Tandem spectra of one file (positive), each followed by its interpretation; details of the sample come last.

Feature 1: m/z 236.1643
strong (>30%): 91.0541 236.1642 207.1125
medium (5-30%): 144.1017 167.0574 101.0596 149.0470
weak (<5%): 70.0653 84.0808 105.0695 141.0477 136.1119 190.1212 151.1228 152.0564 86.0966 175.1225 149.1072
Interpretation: The ion is C14H22NO2+. It comes off at 1.1 min.
Ranked candidates for C14H22NO2 [M]+: C[N+](C)(CCCCC(=O)O)Cc1ccccc1 (in silico) (17%) | something else (83%)

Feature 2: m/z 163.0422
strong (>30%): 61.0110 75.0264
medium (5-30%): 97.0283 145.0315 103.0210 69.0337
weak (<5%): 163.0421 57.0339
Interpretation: The ion is C6H11O3S+. It comes off at 1.1 min.

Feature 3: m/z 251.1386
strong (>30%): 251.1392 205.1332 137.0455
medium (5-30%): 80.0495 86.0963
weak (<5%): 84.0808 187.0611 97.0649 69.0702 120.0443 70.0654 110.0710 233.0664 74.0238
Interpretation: The ion is C13H19N2O3+. It comes off at 1.1 min.

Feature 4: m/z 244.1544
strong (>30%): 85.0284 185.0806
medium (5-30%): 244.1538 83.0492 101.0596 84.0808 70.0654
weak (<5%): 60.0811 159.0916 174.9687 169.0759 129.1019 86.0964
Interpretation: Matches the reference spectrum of CAR 5:1: C12H22NO4, ion [M]+. The chain is known only by its carbons and double bonds. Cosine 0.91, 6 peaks. It comes off at 1.2 min.

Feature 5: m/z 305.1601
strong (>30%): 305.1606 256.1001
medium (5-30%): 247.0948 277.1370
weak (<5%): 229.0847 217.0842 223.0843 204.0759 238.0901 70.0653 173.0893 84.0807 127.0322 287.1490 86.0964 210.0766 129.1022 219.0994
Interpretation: Unknown. It comes off at 1.2 min.

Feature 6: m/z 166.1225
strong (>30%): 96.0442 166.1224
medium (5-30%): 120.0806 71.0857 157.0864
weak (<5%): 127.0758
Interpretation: The ion is C10H16NO+. It comes off at 1.2 min.

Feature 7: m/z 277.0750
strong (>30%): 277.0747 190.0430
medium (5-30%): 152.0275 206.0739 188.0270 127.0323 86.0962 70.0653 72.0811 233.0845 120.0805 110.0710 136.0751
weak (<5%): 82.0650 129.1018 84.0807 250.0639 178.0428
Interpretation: C12H13N4O2S+; most likely C12H12N4O2S as [M+H]+. No structure assigned. It comes off at 1.3 min.
Ranked candidates for C12H12N4O2S [M+H]+: O=C1OCC2CN(c3ncnc4sccc34)CCN12 (40%) | something else (60%)

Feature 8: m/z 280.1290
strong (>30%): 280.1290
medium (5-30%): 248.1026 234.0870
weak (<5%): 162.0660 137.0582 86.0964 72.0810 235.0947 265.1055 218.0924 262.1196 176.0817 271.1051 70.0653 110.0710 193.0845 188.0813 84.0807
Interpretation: The ion is C13H18N3O4+. It comes off at 1.3 min.

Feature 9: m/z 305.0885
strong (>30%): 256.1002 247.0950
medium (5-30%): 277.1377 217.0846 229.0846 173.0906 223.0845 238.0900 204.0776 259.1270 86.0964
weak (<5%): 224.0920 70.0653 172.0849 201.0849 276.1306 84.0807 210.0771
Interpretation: No annotation. It comes off at 1.3 min.

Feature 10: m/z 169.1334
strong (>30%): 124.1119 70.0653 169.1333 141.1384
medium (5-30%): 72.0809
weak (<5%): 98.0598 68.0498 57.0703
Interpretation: The ion is C9H17N2O+. It comes off at 1.4 min.

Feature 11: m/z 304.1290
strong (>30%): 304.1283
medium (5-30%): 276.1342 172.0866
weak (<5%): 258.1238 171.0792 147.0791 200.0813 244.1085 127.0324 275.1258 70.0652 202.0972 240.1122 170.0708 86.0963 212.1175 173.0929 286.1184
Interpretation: The ion is C15H18N3O4+. It comes off at 1.5 min.

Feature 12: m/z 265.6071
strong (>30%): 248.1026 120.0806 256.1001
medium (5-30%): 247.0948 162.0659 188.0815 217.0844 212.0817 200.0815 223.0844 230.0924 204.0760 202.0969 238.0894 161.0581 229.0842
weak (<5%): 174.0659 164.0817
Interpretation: No confident match or formula. It comes off at 1.5 min.

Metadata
Source given for the study: environmental samples
MS platform: Q Exactive
Method: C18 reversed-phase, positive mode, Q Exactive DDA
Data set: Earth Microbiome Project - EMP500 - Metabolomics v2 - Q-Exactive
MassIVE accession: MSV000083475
